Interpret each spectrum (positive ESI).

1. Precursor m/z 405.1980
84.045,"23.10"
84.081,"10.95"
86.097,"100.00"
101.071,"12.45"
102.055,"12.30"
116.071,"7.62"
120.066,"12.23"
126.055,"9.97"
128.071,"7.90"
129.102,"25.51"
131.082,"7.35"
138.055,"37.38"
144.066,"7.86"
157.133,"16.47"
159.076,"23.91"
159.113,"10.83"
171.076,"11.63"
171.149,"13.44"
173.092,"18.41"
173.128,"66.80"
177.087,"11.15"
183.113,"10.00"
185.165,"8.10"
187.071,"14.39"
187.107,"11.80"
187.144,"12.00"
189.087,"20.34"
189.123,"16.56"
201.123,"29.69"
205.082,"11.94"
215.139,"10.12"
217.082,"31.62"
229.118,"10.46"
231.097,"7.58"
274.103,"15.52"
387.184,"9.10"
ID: C16H29N4O8+; most likely C16H28N4O8 as [M+H]+. No structure assigned. Class: Polypeptides. (p = 0.96). RT = 1.1 min.
Fragment ions: 84.045 C4H6NO+; 84.081 C5H10N+; 86.097 C5H12N+; 101.071 C4H9N2O+; 102.055 C4H8NO2+; 116.071 C5H10NO2+; 120.066 C4H10NO3+; 126.055 C6H8NO2+; 128.071 C6H10NO2+; 129.102 C6H13N2O+; 138.055 C7H8NO2+; 144.066 C6H10NO3+; 157.133 C8H17N2O+; 159.076 C6H11N2O3+; 159.113 C7H15N2O2+; 171.076 C7H11N2O3+; 171.149 C9H19N2O+; 173.092 C7H13N2O3+; 173.128 C8H17N2O2+; 177.087 C6H13N2O4+; 183.113 C9H15N2O2+; 185.165 C10H21N2O+; 187.071 C7H11N2O4+; 187.107 C8H15N2O3+; 187.144 C9H19N2O2+; 189.087 C7H13N2O4+; 189.123 C8H17N2O3+; 201.123 C9H17N2O3+; 205.082 C7H13N2O5+; 215.139 C10H19N2O3+; 217.082 C8H13N2O5+; 229.118 C10H17N2O4+; 231.097 C9H15N2O5+; 274.103 C10H16N3O6+

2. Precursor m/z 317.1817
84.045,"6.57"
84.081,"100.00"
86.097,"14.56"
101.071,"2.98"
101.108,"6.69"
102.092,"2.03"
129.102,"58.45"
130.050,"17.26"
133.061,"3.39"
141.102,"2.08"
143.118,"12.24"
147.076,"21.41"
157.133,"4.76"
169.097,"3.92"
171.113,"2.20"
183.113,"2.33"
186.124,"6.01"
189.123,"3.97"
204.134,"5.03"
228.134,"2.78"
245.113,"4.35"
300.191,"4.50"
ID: C13H25N4O5+; most likely C13H24N4O5 as [M+H]+. No structure assigned. (p = 0.93). RT = 1.0 min.
Fragment ions: 84.045 C4H6NO+; 84.081 C5H10N+; 86.097 C5H12N+; 101.108 C5H13N2+; 129.102 C6H13N2O+; 130.050 C5H8NO3+; 143.118 C7H15N2O+; 147.076 C5H11N2O3+; 157.133 C8H17N2O+; 186.124 C8H16N3O2+; 204.134 C8H18N3O3+; 245.113 C10H17N2O5+

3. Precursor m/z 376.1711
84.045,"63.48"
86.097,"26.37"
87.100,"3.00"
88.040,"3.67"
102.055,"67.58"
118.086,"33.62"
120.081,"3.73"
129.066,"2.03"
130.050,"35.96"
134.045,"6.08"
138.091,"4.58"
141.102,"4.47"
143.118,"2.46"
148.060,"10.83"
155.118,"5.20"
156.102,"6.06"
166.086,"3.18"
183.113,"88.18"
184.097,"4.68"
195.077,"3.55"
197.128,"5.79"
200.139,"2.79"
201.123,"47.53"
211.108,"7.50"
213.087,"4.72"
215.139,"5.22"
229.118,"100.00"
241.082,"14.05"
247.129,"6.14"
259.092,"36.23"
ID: C15H26N3O8+; most likely C15H25N3O8 as [M+H]+. No structure assigned. (p = 1.00). RT = 1.4 min.
Fragment ions: 84.045 C4H6NO+; 86.097 C5H12N+; 102.055 C4H8NO2+; 118.086 C5H12NO2+; 130.050 C5H8NO3+; 134.045 C4H8NO4+; 138.091 C8H12NO+; 141.102 C7H13N2O+; 148.060 C5H10NO4+; 155.118 C8H15N2O+; 156.102 C8H14NO2+; 183.113 C9H15N2O2+; 184.097 C9H14NO3+; 197.128 C10H17N2O2+; 201.123 C9H17N2O3+; 211.108 C10H15N2O3+; 213.087 C9H13N2O4+; 215.139 C10H19N2O3+; 229.118 C10H17N2O4+; 241.082 C10H13N2O5+; 247.129 C10H19N2O5+; 259.092 C10H15N2O6+

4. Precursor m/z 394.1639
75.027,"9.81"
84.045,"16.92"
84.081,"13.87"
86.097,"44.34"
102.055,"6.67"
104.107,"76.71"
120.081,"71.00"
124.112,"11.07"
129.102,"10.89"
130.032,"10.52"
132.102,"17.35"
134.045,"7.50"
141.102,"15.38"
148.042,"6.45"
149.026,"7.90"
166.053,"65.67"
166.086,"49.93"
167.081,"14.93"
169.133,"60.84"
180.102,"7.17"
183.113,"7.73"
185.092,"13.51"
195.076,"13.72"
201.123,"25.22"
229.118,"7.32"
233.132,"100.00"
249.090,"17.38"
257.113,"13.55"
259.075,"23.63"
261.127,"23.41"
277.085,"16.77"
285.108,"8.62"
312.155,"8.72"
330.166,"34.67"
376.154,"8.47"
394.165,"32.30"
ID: C15H28N3O7S+; most likely C15H27N3O7S as [M+H]+. No structure assigned. (p = 0.99). RT = 1.3 min.
Fragment ions: 75.027 C3H7S+; 84.045 C4H6NO+; 84.081 C5H10N+; 86.097 C5H12N+; 102.055 C4H8NO2+; 104.107 C5H14NO+; 120.081 C8H10N+; 124.112 C8H14N+; 129.102 C6H13N2O+; 130.032 C5H8NOS+; 132.102 C6H14NO2+; 134.045 C4H8NO4+; 141.102 C7H13N2O+; 148.042 C5H10NO2S+; 149.026 C5H9O3S+; 166.053 C5H12NO3S+; 166.086 C9H12NO2+; 167.081 C8H11N2O2+; 169.133 C9H17N2O+; 180.102 C10H14NO2+; 183.113 C9H15N2O2+; 185.092 C8H13N2O3+; 195.076 C9H11N2O3+; 201.123 C9H17N2O3+; 229.118 C10H17N2O4+; 233.132 C10H21N2O2S+; 249.090 C9H17N2O4S+; 257.113 C11H17N2O5+; 259.075 C10H15N2O4S+; 261.127 C11H21N2O3S+; 277.085 C10H17N2O5S+; 285.108 C12H17N2O6+; 312.155 C14H22N3O5+; 330.166 C14H24N3O6+; 376.154 C15H26N3O6S+; 394.165 C15H28N3O7S+ (precursor)

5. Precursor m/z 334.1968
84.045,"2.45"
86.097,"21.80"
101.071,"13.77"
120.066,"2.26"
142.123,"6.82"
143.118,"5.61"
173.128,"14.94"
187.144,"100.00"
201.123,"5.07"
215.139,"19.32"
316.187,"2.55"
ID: C14H28N3O6+; most likely C14H27N3O6 as [M+H]+. No structure assigned. Class: Polypeptides. (p = 0.99). RT = 1.2 min.
Possible structures for C14H27N3O6 [M+H]+ (probability): Thr-Leu-Thr, CC(C)CC(NC(=O)C(N)C(C)O)C(=O)NC(C(=O)O)C(C)O, p=19%; Thr-Ile-Thr, CCC(C)C(NC(=O)C(N)C(C)O)C(=O)NC(C(=O)O)C(C)O, p=11%; something else, p=70%
Fragment ions: 86.097 C5H12N+; 101.071 C4H9N2O+; 142.123 C8H16NO+; 143.118 C7H15N2O+; 173.128 C8H17N2O2+; 187.144 C9H19N2O2+; 201.123 C9H17N2O3+; 215.139 C10H19N2O3+

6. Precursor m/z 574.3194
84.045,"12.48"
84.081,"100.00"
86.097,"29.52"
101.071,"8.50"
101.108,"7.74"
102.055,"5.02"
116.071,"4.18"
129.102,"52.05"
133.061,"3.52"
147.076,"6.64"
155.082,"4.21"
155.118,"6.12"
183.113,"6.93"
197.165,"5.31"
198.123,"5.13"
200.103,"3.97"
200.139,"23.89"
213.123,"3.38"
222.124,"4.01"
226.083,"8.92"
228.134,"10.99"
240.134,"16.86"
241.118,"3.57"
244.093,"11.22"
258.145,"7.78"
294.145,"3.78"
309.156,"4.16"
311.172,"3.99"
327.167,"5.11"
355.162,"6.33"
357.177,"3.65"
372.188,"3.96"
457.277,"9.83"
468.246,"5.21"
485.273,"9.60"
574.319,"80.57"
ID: C24H44N7O9+; most likely C24H43N7O9 as [M+H]+. No structure assigned. Class: Carboxylic acids and derivatives. (p = 0.99). RT = 1.1 min.
Fragment ions: 84.045 C4H6NO+; 84.081 C5H10N+; 86.097 C5H12N+; 101.071 C4H9N2O+; 101.108 C5H13N2+; 102.055 C4H8NO2+; 116.071 C5H10NO2+; 129.102 C6H13N2O+; 147.076 C5H11N2O3+; 155.082 C7H11N2O2+; 155.118 C8H15N2O+; 183.113 C9H15N2O2+; 197.165 C11H21N2O+; 198.123 C9H16N3O2+; 200.139 C9H18N3O2+; 222.124 C11H16N3O2+; 226.083 C9H12N3O4+; 228.134 C10H18N3O3+; 240.134 C11H18N3O3+; 244.093 C9H14N3O5+; 258.145 C11H20N3O4+; 309.156 C14H21N4O4+; 327.167 C14H23N4O5+; 355.162 C15H23N4O6+; 457.277 C20H37N6O6+; 468.246 C21H34N5O7+; 485.273 C21H37N6O7+; 574.319 C24H44N7O9+ (precursor)

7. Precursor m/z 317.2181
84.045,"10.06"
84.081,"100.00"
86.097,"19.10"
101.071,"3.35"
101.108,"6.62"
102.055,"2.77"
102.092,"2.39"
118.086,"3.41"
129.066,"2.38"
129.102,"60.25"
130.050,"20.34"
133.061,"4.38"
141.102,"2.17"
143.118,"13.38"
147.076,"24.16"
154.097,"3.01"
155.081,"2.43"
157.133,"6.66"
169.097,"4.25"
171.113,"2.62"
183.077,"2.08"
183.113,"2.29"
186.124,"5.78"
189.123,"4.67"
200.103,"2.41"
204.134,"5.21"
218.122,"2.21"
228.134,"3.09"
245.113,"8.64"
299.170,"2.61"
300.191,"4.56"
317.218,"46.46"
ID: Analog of Lysyl-Isoleucine (CCC(C)C(NC(=O)C(N)CCCCN)C(=O)O); mass difference +57.0215, +C2H3NO. (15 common, 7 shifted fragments) So [M+H]+ of C14H28N4O4. Treat the relationship as a lead only. RT = 1.0 min.
Fragment ions: 84.045 C4H6NO+; 84.081 C5H10N+; 86.097 C5H12N+; 101.071 C4H9N2O+; 101.108 C5H13N2+; 102.055 C4H8NO2+; 102.092 C5H12NO+; 118.086 C5H12NO2+; 129.102 C6H13N2O+; 130.050 C5H8NO3+; 141.102 C7H13N2O+; 143.118 C7H15N2O+; 147.076 C5H11N2O3+; 169.097 C8H13N2O2+; 171.113 C8H15N2O2+; 186.124 C8H16N3O2+; 189.123 C8H17N2O3+; 204.134 C8H18N3O3+; 228.134 C10H18N3O3+; 317.218 C14H29N4O4+ (precursor)

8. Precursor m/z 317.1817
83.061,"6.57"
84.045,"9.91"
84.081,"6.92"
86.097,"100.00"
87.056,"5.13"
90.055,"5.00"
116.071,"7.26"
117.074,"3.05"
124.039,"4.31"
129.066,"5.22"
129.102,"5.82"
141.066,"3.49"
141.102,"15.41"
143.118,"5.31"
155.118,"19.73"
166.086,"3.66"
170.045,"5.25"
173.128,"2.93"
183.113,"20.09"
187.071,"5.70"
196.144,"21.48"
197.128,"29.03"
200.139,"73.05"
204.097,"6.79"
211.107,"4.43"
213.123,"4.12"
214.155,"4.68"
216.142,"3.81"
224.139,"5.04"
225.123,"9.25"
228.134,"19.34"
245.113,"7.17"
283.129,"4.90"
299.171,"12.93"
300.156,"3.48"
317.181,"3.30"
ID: C13H25N4O5+; most likely C13H24N4O5 as [M+H]+. No structure assigned. (p = 0.98). RT = 1.3 min.
Fragment ions: 83.061 C4H7N2+; 84.045 C4H6NO+; 84.081 C5H10N+; 86.097 C5H12N+; 87.056 C3H7N2O+; 90.055 C3H8NO2+; 116.071 C5H10NO2+; 124.039 C6H6NO2+; 129.066 C5H9N2O2+; 129.102 C6H13N2O+; 141.102 C7H13N2O+; 143.118 C7H15N2O+; 155.118 C8H15N2O+; 170.045 C7H8NO4+; 183.113 C9H15N2O2+; 187.071 C7H11N2O4+; 196.144 C10H18N3O+; 197.128 C10H17N2O2+; 200.139 C9H18N3O2+; 211.107 C10H15N2O3+; 213.123 C10H17N2O3+; 214.155 C10H20N3O2+; 224.139 C11H18N3O2+; 225.123 C11H17N2O3+; 228.134 C10H18N3O3+; 245.113 C10H17N2O5+; 299.171 C13H23N4O4+; 317.181 C13H25N4O5+ (precursor)

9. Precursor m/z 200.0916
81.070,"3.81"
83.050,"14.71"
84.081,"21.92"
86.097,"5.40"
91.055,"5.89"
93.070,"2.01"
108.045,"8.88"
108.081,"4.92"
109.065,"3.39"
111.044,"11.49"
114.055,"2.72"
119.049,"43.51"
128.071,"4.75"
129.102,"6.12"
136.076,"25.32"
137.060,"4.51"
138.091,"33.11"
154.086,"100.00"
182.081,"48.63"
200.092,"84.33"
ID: C9H14NO4+; most likely C9H13NO4 as [M+H]+. No structure assigned. (p = 0.75). RT = 1.0 min.
Possible structures for C9H13NO4 [M+H]+ (probability): Anticapsin, NC(CC1CCC(=O)C2OC12)C(=O)O, p=20%; 2-[[5-(hydroxymethyl)furan-2-yl]methylamino]propanoic acid, CC(NCc1ccc(CO)o1)C(=O)O, p=3%; something else, p=77%
Fragment ions: 83.050 C5H7O+; 84.081 C5H10N+; 86.097 C5H12N+; 91.055 C7H7+; 108.045 C6H6NO+; 108.081 C7H10N+; 111.044 C6H7O2+; 119.049 C8H7O+; 128.071 C6H10NO2+; 136.076 C8H10NO+; 137.060 C8H9O2+; 138.091 C8H12NO+; 154.086 C8H12NO2+; 182.081 C9H12NO3+; 200.092 C9H14NO4+ (precursor)

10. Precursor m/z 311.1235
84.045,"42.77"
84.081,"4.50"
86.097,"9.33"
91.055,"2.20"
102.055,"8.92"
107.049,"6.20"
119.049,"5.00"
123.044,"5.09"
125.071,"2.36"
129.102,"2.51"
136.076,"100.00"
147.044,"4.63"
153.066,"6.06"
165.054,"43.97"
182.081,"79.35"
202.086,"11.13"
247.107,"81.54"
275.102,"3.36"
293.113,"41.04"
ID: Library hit: alpha-Glutamyl-Tyrosine; C14H18N2O6; [M+H]+; NC(CCC(=O)O)C(O)=NC(Cc1ccc(O)cc1)C(=O)O. Class: Organic acids and derivatives / Carboxylic acids and derivatives. RT = 1.2 min.
Fragment ions: 84.045 C4H6NO+; 102.055 C4H8NO2+ from *C(N)CCC(=O)O; 136.076 C8H10NO+ tyrosine immonium; 153.066 C7H9N2O2+; 165.054 C9H9O3+ from *C(Cc1ccc(O)cc1)C(=O)O; 182.081 C9H12NO3+; 202.086 C12H12NO2+; 247.107 C13H15N2O3+; 293.113 C14H17N2O5+

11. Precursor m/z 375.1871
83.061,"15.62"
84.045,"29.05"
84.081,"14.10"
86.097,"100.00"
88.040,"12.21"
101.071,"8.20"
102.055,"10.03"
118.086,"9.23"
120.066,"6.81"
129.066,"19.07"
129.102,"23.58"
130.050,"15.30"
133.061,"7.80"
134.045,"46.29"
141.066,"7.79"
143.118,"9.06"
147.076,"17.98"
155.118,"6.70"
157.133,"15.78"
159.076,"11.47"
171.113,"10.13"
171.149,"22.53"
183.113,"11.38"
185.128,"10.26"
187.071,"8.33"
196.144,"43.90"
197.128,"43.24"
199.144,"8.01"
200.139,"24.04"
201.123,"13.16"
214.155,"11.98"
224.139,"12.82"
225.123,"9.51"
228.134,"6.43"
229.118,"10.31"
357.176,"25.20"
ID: C15H27N4O7+; most likely C15H26N4O7 as [M+H]+. No structure assigned. (p = 0.97). RT = 1.2 min.
Possible structures for C15H26N4O7 [M+H]+ (probability): Gln-Leu-Asp, CC(C)CC(NC(=O)C(N)CCC(N)=O)C(=O)NC(CC(=O)O)C(=O)O, p=15%; something else, p=85%
Fragment ions: 83.061 C4H7N2+; 84.045 C4H6NO+; 84.081 C5H10N+; 86.097 C5H12N+; 88.040 C3H6NO2+; 101.071 C4H9N2O+; 102.055 C4H8NO2+; 118.086 C5H12NO2+; 120.066 C4H10NO3+; 129.066 C5H9N2O2+; 129.102 C6H13N2O+; 130.050 C5H8NO3+; 133.061 C4H9N2O3+; 134.045 C4H8NO4+; 141.066 C6H9N2O2+; 143.118 C7H15N2O+; 147.076 C5H11N2O3+; 155.118 C8H15N2O+; 157.133 C8H17N2O+; 159.076 C6H11N2O3+; 171.113 C8H15N2O2+; 171.149 C9H19N2O+; 183.113 C9H15N2O2+; 185.128 C9H17N2O2+; 187.071 C7H11N2O4+; 196.144 C10H18N3O+; 197.128 C10H17N2O2+; 199.144 C10H19N2O2+; 200.139 C9H18N3O2+; 201.123 C9H17N2O3+; 214.155 C10H20N3O2+; 224.139 C11H18N3O2+; 225.123 C11H17N2O3+; 228.134 C10H18N3O3+; 229.118 C10H17N2O4+

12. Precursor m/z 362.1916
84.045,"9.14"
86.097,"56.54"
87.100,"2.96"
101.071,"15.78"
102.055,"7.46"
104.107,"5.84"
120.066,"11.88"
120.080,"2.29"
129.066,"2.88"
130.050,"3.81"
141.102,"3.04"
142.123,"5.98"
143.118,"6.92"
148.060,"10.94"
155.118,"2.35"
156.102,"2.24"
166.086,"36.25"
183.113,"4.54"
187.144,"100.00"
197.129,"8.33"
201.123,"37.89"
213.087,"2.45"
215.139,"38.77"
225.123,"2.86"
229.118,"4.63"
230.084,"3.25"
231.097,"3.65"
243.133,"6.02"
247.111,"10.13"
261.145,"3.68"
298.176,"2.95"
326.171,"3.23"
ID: C15H28N3O7+; most likely C15H27N3O7 as [M+H]+. No structure assigned. Class: Polypeptides. (p = 0.96). RT = 1.4 min.
Possible structures for C15H27N3O7 [M+H]+ (probability): Leu-Thr-Glu, CC(C)CC(N)C(=O)NC(C(=O)NC(CCC(=O)O)C(=O)O)C(C)O, p=12%; Ile-Thr-Glu, CCC(C)C(N)C(=O)NC(C(=O)NC(CCC(=O)O)C(=O)O)C(C)O, p=9%; something else, p=79%
Fragment ions: 84.045 C4H6NO+; 86.097 C5H12N+; 101.071 C4H9N2O+; 102.055 C4H8NO2+; 104.107 C5H14NO+; 120.066 C4H10NO3+; 142.123 C8H16NO+; 143.118 C7H15N2O+; 148.060 C5H10NO4+; 166.086 C9H12NO2+; 183.113 C9H15N2O2+; 187.144 C9H19N2O2+; 197.129 C10H17N2O2+; 201.123 C9H17N2O3+; 215.139 C10H19N2O3+; 229.118 C10H17N2O4+; 243.133 C11H19N2O4+

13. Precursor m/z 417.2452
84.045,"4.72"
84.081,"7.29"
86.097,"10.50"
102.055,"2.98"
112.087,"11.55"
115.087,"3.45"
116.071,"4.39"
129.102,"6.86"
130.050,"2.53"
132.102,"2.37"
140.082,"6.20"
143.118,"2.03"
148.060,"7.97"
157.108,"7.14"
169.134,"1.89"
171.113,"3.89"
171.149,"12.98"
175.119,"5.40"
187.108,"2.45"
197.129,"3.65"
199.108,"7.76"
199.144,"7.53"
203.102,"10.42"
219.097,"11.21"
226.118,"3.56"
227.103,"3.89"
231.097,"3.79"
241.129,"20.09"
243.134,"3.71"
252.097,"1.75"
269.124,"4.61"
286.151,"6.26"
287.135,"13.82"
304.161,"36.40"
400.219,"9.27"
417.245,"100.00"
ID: C17H33N6O6+; most likely C17H32N6O6 as [M+H]+. No structure assigned. (p = 0.95). RT = 1.2 min.
Fragment ions: 84.045 C4H6NO+; 84.081 C5H10N+; 86.097 C5H12N+; 102.055 C4H8NO2+; 112.087 C5H10N3+; 115.087 C5H11N2O+; 116.071 C5H10NO2+; 129.102 C6H13N2O+; 130.050 C5H8NO3+; 132.102 C6H14NO2+; 140.082 C6H10N3O+; 143.118 C7H15N2O+; 148.060 C5H10NO4+; 157.108 C6H13N4O+; 169.134 C9H17N2O+; 171.113 C8H15N2O2+; 171.149 C9H19N2O+; 175.119 C6H15N4O2+; 187.108 C8H15N2O3+; 197.129 C10H17N2O2+; 199.108 C9H15N2O3+; 199.144 C10H19N2O2+; 203.102 C8H15N2O4+; 219.097 C8H15N2O5+; 226.118 C10H16N3O3+; 227.103 C10H15N2O4+; 231.097 C9H15N2O5+; 241.129 C10H17N4O3+; 269.124 C11H17N4O4+; 286.151 C11H20N5O4+; 287.135 C11H19N4O5+; 304.161 C11H22N5O5+; 400.219 C17H30N5O6+; 417.245 C17H33N6O6+ (precursor)

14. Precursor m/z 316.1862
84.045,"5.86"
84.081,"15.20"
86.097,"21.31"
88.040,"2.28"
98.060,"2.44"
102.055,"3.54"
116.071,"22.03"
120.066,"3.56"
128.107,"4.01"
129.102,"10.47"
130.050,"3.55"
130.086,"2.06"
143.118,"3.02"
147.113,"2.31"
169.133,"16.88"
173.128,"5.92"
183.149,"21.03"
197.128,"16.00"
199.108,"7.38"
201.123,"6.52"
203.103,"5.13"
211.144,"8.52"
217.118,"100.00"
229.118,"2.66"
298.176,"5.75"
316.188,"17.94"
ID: C14H26N3O5+; most likely C14H25N3O5 as [M+H]+. No structure assigned. (p = 1.00). RT = 1.2 min.
Fragment ions: 84.045 C4H6NO+; 84.081 C5H10N+; 86.097 C5H12N+; 116.071 C5H10NO2+; 128.107 C7H14NO+; 129.102 C6H13N2O+; 169.133 C9H17N2O+; 173.128 C8H17N2O2+; 183.149 C10H19N2O+; 197.128 C10H17N2O2+; 199.108 C9H15N2O3+; 201.123 C9H17N2O3+; 203.103 C8H15N2O4+; 211.144 C11H19N2O2+; 217.118 C9H17N2O4+; 298.176 C14H24N3O4+; 316.188 C14H26N3O5+ (precursor)

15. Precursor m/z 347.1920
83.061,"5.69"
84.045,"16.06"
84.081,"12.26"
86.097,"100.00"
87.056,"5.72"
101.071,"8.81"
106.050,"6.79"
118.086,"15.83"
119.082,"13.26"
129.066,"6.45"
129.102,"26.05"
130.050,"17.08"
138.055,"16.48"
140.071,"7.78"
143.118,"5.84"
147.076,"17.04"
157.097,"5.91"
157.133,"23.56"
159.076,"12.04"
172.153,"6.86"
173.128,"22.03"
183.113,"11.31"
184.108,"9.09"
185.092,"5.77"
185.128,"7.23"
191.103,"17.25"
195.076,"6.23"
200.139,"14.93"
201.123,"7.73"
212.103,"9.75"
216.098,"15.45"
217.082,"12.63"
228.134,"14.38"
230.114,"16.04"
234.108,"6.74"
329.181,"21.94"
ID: C14H27N4O6+; most likely C14H26N4O6 as [M+H]+. No structure assigned. Class: Polypeptides. (p = 0.95). RT = 1.1 min.
Fragment ions: 83.061 C4H7N2+; 84.045 C4H6NO+; 84.081 C5H10N+; 86.097 C5H12N+; 87.056 C3H7N2O+; 101.071 C4H9N2O+; 106.050 C3H8NO3+; 118.086 C5H12NO2+; 119.082 C4H11N2O2+; 129.066 C5H9N2O2+; 129.102 C6H13N2O+; 130.050 C5H8NO3+; 138.055 C7H8NO2+; 140.071 C7H10NO2+; 143.118 C7H15N2O+; 147.076 C5H11N2O3+; 157.097 C7H13N2O2+; 157.133 C8H17N2O+; 159.076 C6H11N2O3+; 173.128 C8H17N2O2+; 183.113 C9H15N2O2+; 184.108 C8H14N3O2+; 185.092 C8H13N2O3+; 185.128 C9H17N2O2+; 191.103 C7H15N2O4+; 200.139 C9H18N3O2+; 201.123 C9H17N2O3+; 212.103 C9H14N3O3+; 216.098 C8H14N3O4+; 217.082 C8H13N2O5+; 228.134 C10H18N3O3+; 230.114 C9H16N3O4+; 234.108 C8H16N3O5+; 329.181 C14H25N4O5+

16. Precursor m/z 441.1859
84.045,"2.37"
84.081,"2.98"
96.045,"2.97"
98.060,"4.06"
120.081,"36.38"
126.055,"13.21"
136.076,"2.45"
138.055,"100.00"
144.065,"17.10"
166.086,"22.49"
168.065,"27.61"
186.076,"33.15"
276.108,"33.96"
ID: C20H29N2O9+; most likely C20H28N2O9 as [M+H]+. No structure assigned. (p = 1.00). RT = 1.3 min.
Fragment ions: 98.060 C5H8NO+; 120.081 C8H10N+; 126.055 C6H8NO2+; 138.055 C7H8NO2+; 144.065 C6H10NO3+; 166.086 C9H12NO2+; 168.065 C8H10NO3+; 186.076 C8H12NO4+; 276.108 C11H18NO7+

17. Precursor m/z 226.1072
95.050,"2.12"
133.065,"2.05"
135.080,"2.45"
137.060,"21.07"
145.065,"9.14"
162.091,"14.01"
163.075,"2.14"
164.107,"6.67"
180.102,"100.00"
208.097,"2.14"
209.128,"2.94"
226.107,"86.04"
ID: C11H16NO4+; most likely C11H15NO4 as [M+H]+. No structure assigned. Class: Carboxylic acids and derivatives. (p = 0.91). RT = 1.1 min.
Fragment ions: 137.060 C8H9O2+; 145.065 C10H9O+; 162.091 C10H12NO+; 164.107 C10H14NO+; 180.102 C10H14NO2+; 226.107 C11H16NO4+ (precursor)

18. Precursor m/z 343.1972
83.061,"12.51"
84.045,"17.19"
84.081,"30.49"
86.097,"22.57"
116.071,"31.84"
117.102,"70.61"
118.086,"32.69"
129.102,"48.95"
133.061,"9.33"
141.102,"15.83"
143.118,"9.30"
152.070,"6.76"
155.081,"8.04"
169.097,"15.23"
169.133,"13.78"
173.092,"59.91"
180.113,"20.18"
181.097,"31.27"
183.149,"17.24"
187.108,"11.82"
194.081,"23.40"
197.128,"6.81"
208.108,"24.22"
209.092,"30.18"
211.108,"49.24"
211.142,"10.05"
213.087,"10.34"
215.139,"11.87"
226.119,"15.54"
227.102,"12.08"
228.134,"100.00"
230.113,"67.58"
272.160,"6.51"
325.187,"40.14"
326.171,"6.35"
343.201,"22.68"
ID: C15H27N4O5+; most likely C15H26N4O5 as [M+H]+. No structure assigned. (p = 1.00). RT = 1.2 min.
Fragment ions: 83.061 C4H7N2+; 84.045 C4H6NO+; 84.081 C5H10N+; 86.097 C5H12N+; 116.071 C5H10NO2+; 117.102 C5H13N2O+; 118.086 C5H12NO2+; 129.102 C6H13N2O+; 133.061 C4H9N2O3+; 141.102 C7H13N2O+; 143.118 C7H15N2O+; 152.070 C8H10NO2+; 155.081 C7H11N2O2+; 169.097 C8H13N2O2+; 169.133 C9H17N2O+; 173.092 C7H13N2O3+; 180.113 C9H14N3O+; 181.097 C9H13N2O2+; 183.149 C10H19N2O+; 187.108 C8H15N2O3+; 194.081 C10H12NO3+; 197.128 C10H17N2O2+; 208.108 C10H14N3O2+; 209.092 C10H13N2O3+; 211.108 C10H15N2O3+; 213.087 C9H13N2O4+; 215.139 C10H19N2O3+; 226.119 C10H16N3O3+; 227.102 C10H15N2O4+; 228.134 C10H18N3O3+; 230.113 C9H16N3O4+; 325.187 C15H25N4O4+; 326.171 C15H24N3O5+; 343.201 C15H27N4O5+ (precursor)

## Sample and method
Source given for the study: environmental samples
MS platform: Q Exactive
Sample metadata: setting: sea foam; extract: PPL solid-phase extraction; material: seawater dissolved organic matter
Dataset: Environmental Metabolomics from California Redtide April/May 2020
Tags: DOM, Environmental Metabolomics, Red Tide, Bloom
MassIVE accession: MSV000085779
